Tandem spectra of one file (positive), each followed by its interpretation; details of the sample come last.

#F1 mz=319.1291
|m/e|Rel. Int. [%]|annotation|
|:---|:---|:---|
|70.0660|5|C4H8N+|
|72.0816|8|C4H10N+|
|157.0762|4|C10H9N2+|
|212.0944|4||
|225.1025|4|C14H13N2O+ loss of C2H6O4|
|226.1104|9||
|227.1181|14|C14H15N2O+ loss of C2H4O4|
|228.1026|5|C14H14NO2+ loss of C2H5NO3|
|255.1131|8|C15H15N2O2+ loss of CH2O2 + H2O|
|270.1001|17|C15H14N2O3+•|
|272.1156|17|C15H16N2O3+•|
|273.1237|11|C15H17N2O3+ loss of CH2O2|
|283.1084|9|C16H15N2O3+ loss of 2 H2O|
|301.1187|100|C16H17N2O4+ loss of H2O|
|301.1542|7||
|319.1292|35|C16H19N2O5+ precursor|
Best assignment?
Ion C16H19N2O5+, likely [M+H]+ of C16H18N2O5; structure open. Estimated probability 0.79. Collision energy 27.5.

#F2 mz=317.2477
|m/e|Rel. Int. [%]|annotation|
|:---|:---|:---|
|55.0551|16|C4H7+|
|67.0551|18|C5H7+|
|69.0707|25|C5H9+|
|79.0550|15|C6H7+|
|81.0706|23|C6H9+|
|91.0548|20|C7H7+|
|93.0705|26|C7H9+|
|95.0861|15|C7H11+|
|105.0703|41|C8H9+|
|107.0860|20|C8H11+|
|119.0858|36|C9H11+|
|121.0651|22|C8H9O+|
|131.0858|10|C10H11+|
|133.1014|18|C10H13+|
|135.0807|16|C9H11O+|
|145.1011|9|C11H13+|
|147.1169|12|C11H15+|
|161.1326|14|C12H17+|
|163.1118|14|C11H15O+|
|177.1275|15|C12H17O+|
|289.2527|17|C20H33O+ loss of CO|
|317.2477|100|C21H33O2+ precursor|
Best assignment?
Composition C21H33O2+; not identified further. Estimated probability 0.99. Collision energy 27.5.

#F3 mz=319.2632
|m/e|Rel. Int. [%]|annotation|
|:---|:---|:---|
|55.0551|16|C4H7+|
|67.0551|46|C5H7+|
|69.0707|16|C5H9+|
|79.0550|67|C6H7+|
|81.0706|48|C6H9+|
|83.0862|10|C6H11+|
|91.0549|27|C7H7+|
|93.0705|100|C7H9+|
|95.0498|5|C6H7O+|
|95.0861|34|C7H11+|
|105.0703|15|C8H9+|
|107.0860|55|C8H11+|
|109.1016|14|C8H13+|
|119.0861|8|C9H11+|
|121.1015|47|C9H13+|
|131.0854|7|C10H11+|
|133.1013|9|C10H13+|
|135.1170|53|C10H15+|
|147.1170|6|C11H15+|
|149.1326|34|C11H17+|
|163.1481|12|C12H19+|
|319.2639|54|C21H35O2+ precursor|
What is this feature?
Composition C21H35O2+; not identified further. Estimated probability 1.00. Collision energy 27.5.

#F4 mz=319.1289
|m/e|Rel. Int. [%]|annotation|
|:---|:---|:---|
|65.0395|10|C5H5+|
|92.0502|10|C6H6N+|
|96.0814|10|C6H10N+|
|126.0915|15|C7H12NO+|
|152.0708|49|C8H10NO2+|
|166.0501|100|C8H8NO3+|
|176.0342|17|C9H6NO3+|
|182.0450|17|C8H8NO4+|
|182.0604|14|C12H8NO+|
|194.0454|10|C9H8NO4+|
|212.0932|8|C10H14NO4+|
|216.1053|9||
|227.1176|9|C14H15N2O+ loss of C2H4O4|
|253.0979|9|C15H13N2O2+ loss of CH6O3|
|255.1134|8|C15H15N2O2+ loss of CH2O2 + H2O|
|260.0919|13|C14H14NO4+ loss of C2H5NO|
|271.1079|22|C15H15N2O3+ loss of CH4O2|
|273.1237|10|C15H17N2O3+ loss of CH2O2|
|283.1078|74|C16H15N2O3+ loss of 2 H2O|
|289.1179|16||
|301.1184|67|C16H17N2O4+ loss of H2O|
|319.1292|72|C16H19N2O5+ precursor|
Annotation?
Ion C16H19N2O5+, likely [M+H]+ of C16H18N2O5; structure open. Estimated probability 0.80. Collision energy 27.5.

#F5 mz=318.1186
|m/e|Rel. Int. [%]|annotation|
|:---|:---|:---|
|69.0343|9|C4H5O+|
|70.0660|11|C4H8N+|
|72.0815|8|C4H10N+|
|84.0452|5|C4H6NO+|
|85.0291|20|C4H5O2+|
|86.0971|26|C5H12N+|
|96.0450|30|C5H6NO+|
|97.0291|7|C5H5O2+|
|127.0394|4|C6H7O3+|
|138.0551|49|C7H8NO2+|
|156.0656|100|C7H10NO3+|
|185.1650|5||
|318.1183|13|C13H20NO8+ precursor|
Which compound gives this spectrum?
Composition C13H20NO8+; not identified further. Estimated probability 0.99. Collision energy 27.5.

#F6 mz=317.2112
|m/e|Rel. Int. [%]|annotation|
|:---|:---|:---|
|55.0551|14|C4H7+|
|67.0551|62|C5H7+|
|79.0550|14|C6H7+|
|81.0706|32|C6H9+|
|91.0548|17|C7H7+|
|93.0705|22|C7H9+|
|95.0497|28|C6H7O+|
|95.0860|27|C7H11+|
|105.0704|19|C8H9+|
|107.0860|39|C8H11+|
|109.0652|18|C7H9O+|
|109.1016|100|C8H13+|
|119.0859|60|C9H11+|
|123.0808|27|C8H11O+|
|135.0807|14|C9H11O+|
|137.0963|73|C9H13O+|
|151.0755|66|C9H11O2+|
|153.0545|12|C8H9O3+|
|189.1276|28|C13H17O+|
|207.1382|27|C13H19O2+|
|299.2005|13|C20H27O2+ loss of H2O|
|317.2114|92|C20H29O3+ precursor|
Annotation?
Composition C20H29O3+; not identified further. Estimated probability 1.00. Collision energy 27.5.

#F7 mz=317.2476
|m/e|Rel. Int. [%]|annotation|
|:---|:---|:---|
|69.0707|43|C5H9+|
|79.0550|100|C6H7+|
|81.0706|41|C6H9+|
|91.0549|26|C7H7+|
|93.0705|33|C7H9+|
|95.0861|39|C7H11+|
|105.0704|46|C8H9+|
|107.0497|43|C7H7O+|
|107.0860|28|C8H11+|
|109.1016|35|C8H13+|
|119.0860|40|C9H11+|
|121.1014|21|C9H13+|
|131.0859|20|C10H11+|
|133.1015|29|C10H13+|
|139.0755|76|C8H11O2+|
|145.1014|32|C11H13+|
|147.1172|20|C11H15+|
|161.0963|63|C11H13O+|
|203.1433|24|C14H19O+|
|257.2265|60|C19H29+ loss of C2H4O2|
|285.2211|37||
|317.2482|40|C21H33O2+ precursor|
What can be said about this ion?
Composition C21H33O2+; not identified further. Estimated probability 1.00. Collision energy 27.5.
Ranked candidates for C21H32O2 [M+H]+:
  CC=C(C)C=CC1C(C(=O)OC)=CCC2C(C)(C)CCCC12C 0.11
  COC(=O)C1=CC2C(CC1)C(C)=CCC2C(C)CCC=C(C)C (in silico) 0.04
  something else 0.85

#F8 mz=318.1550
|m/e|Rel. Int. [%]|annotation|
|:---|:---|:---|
|69.0343|4|C4H5O+|
|72.0816|5|C4H10N+|
|85.0291|7|C4H5O2+|
|97.0290|4|C5H5O2+|
|110.0604|6|C6H8NO+|
|110.0969|4|C7H12N+|
|126.0916|9|C7H12NO+|
|138.0915|20|C8H12NO+|
|156.1021|100|C8H14NO2+|
|173.1289|4||
What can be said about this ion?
Ion C14H24NO7+, likely [M+H]+ of C14H23NO7; structure open. Estimated probability 0.98. Collision energy 27.5.

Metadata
Organism listed for the study: Pterocarpus macrocarpus
Mass spectrometer: Q Exactive
Study: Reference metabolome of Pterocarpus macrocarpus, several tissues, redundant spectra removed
